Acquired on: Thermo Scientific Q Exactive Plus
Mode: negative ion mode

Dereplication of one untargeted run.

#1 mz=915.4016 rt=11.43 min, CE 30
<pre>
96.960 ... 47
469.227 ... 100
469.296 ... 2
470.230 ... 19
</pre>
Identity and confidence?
Unassigned.

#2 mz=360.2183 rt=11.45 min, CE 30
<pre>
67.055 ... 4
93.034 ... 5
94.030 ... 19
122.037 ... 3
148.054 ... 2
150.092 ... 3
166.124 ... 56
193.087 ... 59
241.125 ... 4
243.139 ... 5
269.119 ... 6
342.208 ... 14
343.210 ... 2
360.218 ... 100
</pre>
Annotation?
Ion formula probably C21H30NO4-. (p = 0.79)

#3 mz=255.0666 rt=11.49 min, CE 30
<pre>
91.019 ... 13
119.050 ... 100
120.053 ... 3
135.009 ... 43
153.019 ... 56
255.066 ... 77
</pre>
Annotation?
The ion is C15H11O4-. (p = 1.00)

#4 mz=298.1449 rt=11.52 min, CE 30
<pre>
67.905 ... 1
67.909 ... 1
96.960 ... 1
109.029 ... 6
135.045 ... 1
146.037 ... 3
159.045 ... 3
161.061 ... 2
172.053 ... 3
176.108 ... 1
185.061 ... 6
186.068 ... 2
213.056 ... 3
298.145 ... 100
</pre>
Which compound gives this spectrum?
The ion is C18H20NO3-. (p = 1.00)

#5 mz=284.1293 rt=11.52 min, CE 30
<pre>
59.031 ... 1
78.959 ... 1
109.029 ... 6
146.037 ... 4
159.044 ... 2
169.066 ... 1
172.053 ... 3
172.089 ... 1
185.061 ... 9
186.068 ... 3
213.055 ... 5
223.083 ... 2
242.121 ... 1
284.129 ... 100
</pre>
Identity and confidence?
C17H18NO3-; most likely C17H19NO3 as [M-H]-. No structure assigned. (p = 0.96).
Chance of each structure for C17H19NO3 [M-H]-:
  O=C(C=CC=CC=Cc1ccc(O)c(O)c1)N1CCCC1 (in silico), p=0.14
  none of these, p=0.86

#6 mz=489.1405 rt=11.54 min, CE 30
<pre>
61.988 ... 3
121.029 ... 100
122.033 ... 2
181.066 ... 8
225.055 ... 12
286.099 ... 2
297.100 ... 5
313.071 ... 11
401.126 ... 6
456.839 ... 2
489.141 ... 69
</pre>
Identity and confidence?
The ion is C24H25O11-. (p = 0.97).
Chance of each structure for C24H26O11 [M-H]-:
  O=C(OCCO)c1ccc(C(=O)OCCOC(=O)c2ccc(C(=O)OCCOCCO)cc2)cc1, p=0.13
  none of these, p=0.87

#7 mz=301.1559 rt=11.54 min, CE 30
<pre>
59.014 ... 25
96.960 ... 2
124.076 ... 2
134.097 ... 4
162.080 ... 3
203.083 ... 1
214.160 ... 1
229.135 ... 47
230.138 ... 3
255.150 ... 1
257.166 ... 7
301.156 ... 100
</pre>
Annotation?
C17H21N2O3-; most likely C17H22N2O3 as [M-H]-. No structure assigned. Likely class: Tetrapyrroles and derivatives. (p = 0.99).
Chance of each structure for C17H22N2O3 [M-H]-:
  CCC1=C(C)C(=O)NC1=Cc1[nH]c(C)c(CCC(=O)O)c1C, p=0.06
  CCC1=C(CC)C(=Cc2[nH]cc(CCC(=O)O)c2C)NC1=O, p=0.04
  CCC1=C(C)C(=O)NC1=Cc1cc(C)c(CCCC(=O)O)[nH]1, p=0.04
  none of these, p=0.86

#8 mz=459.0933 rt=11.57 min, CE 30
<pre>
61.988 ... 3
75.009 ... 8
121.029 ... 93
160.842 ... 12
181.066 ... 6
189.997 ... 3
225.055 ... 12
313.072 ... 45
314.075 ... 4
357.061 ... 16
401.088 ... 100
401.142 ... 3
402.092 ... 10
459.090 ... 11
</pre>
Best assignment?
C22H19O11-; most likely C22H20O11 as [M-H]-. No structure assigned. (p = 0.91)

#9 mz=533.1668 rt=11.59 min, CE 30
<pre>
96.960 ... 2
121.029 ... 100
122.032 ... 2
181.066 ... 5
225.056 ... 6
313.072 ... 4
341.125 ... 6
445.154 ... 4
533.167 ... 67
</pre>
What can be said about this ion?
The ion is C26H29O12-. (p = 1.00)

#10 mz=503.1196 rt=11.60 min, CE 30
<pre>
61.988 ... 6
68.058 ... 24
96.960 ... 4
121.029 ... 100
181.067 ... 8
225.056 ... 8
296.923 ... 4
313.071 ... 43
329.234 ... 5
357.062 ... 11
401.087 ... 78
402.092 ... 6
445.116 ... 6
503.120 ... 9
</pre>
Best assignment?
The ion is C24H23O12-. (p = 0.97)

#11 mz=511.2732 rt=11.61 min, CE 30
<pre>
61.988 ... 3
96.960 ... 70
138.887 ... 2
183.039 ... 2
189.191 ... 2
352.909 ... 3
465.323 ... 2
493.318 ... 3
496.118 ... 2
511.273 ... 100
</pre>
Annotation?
C27H43O7S-; most likely C27H44O7S as [M-H]-. No structure assigned. (p = 0.95).
Chance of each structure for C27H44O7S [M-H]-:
  eurysterol B sulfonic acid, CC(C)CC=CC(C)C1CCC2C1(C)CCC1C23CC(O)C2(O)CC(OS(=O)(=O)O)CCC12CO3, p=0.15
  CC(C)C(O)C(=O)CC(C)C1CCC2C3CC(O)C4CC(OS(=O)(=O)O)CCC4(C)C3=CCC12C, p=0.05
  none of these, p=0.80

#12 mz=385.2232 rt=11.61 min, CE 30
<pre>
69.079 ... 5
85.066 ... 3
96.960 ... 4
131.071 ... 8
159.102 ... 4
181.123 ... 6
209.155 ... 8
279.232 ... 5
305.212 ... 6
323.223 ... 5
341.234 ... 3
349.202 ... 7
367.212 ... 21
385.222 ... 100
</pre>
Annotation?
Ion formula probably C20H33O7-. (p = 0.85)

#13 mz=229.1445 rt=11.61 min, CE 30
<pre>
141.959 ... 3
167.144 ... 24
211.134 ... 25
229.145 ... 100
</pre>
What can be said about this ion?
C12H21O4-; most likely C12H22O4 as [M-H]-. No structure assigned. (p = 0.96).
Chance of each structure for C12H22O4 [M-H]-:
  Dodecanedioic acid, O=C(O)CCCCCCCCCCC(=O)O, p=0.16
  none of these, p=0.84

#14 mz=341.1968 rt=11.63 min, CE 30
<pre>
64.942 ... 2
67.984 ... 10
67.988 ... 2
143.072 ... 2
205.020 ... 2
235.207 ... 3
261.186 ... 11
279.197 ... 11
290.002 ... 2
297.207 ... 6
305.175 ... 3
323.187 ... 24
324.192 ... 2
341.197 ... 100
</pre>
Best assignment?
C18H29O6-; most likely C18H30O6 as [M-H]-. No structure assigned. (p = 0.97).
Chance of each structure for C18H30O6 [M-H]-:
  O=C(O)CCCCCC1OC1CCC1OC1CCCCCC(=O)O, p=0.04
  4-[3,5-bis(3-carboxypropyl)cyclohexyl]butanoic acid, O=C(O)CCCC1CC(CCCC(=O)O)CC(CCCC(=O)O)C1, p=0.04
  none of these, p=0.92

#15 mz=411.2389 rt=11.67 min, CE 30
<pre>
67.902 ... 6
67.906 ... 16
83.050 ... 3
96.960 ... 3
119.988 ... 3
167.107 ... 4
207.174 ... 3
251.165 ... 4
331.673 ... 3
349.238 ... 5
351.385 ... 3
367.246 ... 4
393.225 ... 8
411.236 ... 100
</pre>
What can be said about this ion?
Unknown.

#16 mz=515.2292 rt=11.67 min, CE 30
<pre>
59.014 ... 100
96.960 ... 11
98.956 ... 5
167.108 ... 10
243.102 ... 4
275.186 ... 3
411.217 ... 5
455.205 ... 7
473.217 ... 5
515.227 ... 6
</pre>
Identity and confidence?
The ion is C28H35O9-. (p = 0.96)

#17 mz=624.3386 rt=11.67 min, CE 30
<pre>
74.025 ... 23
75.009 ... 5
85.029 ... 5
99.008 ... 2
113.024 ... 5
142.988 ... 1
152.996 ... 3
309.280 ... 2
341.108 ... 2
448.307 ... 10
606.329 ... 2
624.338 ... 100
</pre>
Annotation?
C32H50NO11-; most likely C32H51NO11 as [M-H]-. No structure assigned. Likely class: Steroids and steroid derivatives. (p = 0.96).
Chance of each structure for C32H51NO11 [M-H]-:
  Glycochenodeoxycholic acid 3-glucuronide, CC(CCC(=O)NCC(=O)O)C1CCC2C3C(O)CC4CC(OC5OC(C(=O)O)C(O)C(O)C5O)CCC4(C)C3CCC12C, p=0.18
  CC(CCC(=O)NCC(=O)O)C1CCC2C3CCC4CC(OC5OC(C(=O)O)C(O)C(O)C5O)CCC4(C)C3CC(O)C12C (in silico), p=0.04
  none of these, p=0.78

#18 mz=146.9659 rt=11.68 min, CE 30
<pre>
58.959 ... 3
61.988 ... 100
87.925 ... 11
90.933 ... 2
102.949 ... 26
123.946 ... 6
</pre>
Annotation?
No confident match or formula.

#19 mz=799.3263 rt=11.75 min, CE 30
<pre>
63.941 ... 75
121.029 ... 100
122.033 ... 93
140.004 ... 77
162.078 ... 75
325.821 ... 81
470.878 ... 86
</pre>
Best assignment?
Unassigned.

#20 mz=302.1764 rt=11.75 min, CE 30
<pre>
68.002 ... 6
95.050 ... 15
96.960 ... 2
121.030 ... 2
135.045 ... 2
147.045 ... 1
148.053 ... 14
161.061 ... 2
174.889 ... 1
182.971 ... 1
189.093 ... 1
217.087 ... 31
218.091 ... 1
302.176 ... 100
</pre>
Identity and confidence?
Ion formula probably C18H24NO3-. (p = 0.79)

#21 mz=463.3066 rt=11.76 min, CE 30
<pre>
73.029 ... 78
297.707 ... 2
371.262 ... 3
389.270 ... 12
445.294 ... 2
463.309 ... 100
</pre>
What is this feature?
Unknown.

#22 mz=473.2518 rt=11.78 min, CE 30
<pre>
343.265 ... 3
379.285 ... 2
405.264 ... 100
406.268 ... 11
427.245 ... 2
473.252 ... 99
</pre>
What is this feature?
The ion is C25H38NaO7-. Another ion of the same compound would help confirm this. (p = 0.98)

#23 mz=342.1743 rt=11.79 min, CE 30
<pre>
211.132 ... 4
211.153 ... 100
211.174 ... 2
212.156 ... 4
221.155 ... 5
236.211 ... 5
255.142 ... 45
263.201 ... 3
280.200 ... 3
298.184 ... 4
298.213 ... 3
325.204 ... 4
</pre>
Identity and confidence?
C17H28NO4S-; most likely C17H29NO4S as [M-H]-. No structure assigned. (p = 0.95)

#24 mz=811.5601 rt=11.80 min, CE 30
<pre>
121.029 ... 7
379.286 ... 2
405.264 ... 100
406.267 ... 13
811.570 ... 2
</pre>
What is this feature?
Unknown.

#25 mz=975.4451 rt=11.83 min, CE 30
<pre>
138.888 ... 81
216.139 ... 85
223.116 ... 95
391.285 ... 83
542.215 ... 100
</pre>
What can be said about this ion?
Not annotated.

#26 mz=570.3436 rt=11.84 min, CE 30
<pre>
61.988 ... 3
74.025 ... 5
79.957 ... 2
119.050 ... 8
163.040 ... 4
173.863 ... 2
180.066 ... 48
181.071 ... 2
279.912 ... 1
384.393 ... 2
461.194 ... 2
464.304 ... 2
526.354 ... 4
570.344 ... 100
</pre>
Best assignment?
The ion is C33H48NO7-. (p = 1.00)

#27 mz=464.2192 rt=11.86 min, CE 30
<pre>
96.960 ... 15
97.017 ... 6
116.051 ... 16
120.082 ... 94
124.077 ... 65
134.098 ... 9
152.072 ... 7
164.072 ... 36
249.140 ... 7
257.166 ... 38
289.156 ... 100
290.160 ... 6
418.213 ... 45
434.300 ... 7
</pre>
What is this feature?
The ion is C26H30N3O5-. (p = 0.94)

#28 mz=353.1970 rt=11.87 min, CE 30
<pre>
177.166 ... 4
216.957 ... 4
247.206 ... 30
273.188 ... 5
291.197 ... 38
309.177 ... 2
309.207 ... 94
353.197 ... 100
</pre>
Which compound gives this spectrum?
The ion is C19H29O6-. (p = 0.93)

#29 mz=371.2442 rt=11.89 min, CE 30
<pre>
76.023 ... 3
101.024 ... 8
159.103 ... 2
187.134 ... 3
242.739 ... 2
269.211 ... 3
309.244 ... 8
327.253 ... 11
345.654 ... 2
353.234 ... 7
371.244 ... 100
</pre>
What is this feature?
C20H35O6-; most likely C20H36O6 as [M-H]-. No structure assigned. (p = 0.97)

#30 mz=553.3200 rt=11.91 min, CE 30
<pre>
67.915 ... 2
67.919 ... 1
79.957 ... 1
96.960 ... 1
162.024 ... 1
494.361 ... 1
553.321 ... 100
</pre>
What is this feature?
No confident match or formula.

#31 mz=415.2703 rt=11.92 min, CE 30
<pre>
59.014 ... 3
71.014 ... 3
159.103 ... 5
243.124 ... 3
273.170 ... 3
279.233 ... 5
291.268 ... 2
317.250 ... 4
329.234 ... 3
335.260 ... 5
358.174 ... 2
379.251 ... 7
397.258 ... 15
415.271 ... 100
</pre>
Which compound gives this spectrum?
The ion is C22H39O7-. (p = 0.95)

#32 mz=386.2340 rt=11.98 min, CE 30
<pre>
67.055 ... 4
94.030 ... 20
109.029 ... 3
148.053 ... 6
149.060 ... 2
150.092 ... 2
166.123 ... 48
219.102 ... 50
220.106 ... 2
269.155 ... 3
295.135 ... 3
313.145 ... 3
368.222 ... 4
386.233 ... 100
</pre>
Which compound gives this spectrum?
The ion is C23H32NO4-. (p = 0.98)

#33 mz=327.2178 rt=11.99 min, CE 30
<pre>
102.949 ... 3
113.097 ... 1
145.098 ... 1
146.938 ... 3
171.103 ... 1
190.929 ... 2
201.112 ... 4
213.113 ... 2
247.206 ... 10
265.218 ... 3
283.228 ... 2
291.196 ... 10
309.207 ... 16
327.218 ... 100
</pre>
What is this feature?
C18H31O5-; most likely C18H32O5 as [M-H]-. No structure assigned. (p = 0.96).
Chance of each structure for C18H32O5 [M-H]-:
  CCCCCC(O)C1C=CC(CCCCCCCC(=O)O)OO1, p=0.08
  none of these, p=0.92
